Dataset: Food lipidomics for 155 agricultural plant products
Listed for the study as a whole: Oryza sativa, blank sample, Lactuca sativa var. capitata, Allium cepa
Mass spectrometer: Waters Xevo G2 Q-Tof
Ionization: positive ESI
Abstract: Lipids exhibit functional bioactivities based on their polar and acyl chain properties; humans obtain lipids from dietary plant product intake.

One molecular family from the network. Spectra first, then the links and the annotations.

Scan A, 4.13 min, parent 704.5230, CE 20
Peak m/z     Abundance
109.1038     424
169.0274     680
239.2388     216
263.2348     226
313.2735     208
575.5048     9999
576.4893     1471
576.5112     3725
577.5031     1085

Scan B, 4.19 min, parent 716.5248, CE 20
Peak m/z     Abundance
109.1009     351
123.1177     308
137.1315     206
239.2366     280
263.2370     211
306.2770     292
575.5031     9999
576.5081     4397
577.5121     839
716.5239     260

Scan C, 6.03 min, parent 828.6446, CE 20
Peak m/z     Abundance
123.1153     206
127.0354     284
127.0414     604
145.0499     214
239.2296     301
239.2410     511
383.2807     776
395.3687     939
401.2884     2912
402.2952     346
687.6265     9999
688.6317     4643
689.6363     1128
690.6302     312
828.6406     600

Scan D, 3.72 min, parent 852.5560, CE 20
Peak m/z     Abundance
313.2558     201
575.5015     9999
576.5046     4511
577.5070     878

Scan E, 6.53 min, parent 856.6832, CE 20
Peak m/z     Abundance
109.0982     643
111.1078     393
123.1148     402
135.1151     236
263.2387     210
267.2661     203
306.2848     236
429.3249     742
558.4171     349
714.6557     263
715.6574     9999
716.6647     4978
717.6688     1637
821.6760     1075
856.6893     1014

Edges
D - B: 136.0312 (+C4H8O5)
B - A: 12.0018 (+C)
E - B: 140.1584 (+C10H20)
C - B: 112.1198 (+C8H16)

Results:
D: PI 34:2, C43H79O13P, [M+NH4]+; phosphatidylinositol by its class-specific fragments.
B: Likely formula C39H74NO8P ([M+H]+, ion C39H75NO8P+).
A: The ion is C38H75NO8P+.
E: Likely formula C49H94NO8P ([M+H]+, ion C49H95NO8P+). Likely class: Glycerophospholipids.
C: Peaks explained: 395.3687 C29H47+, 383.2807 C22H39O5+. [M+H]+ of PE 42:2, C47H90NO8P (rule-based lipid annotation).
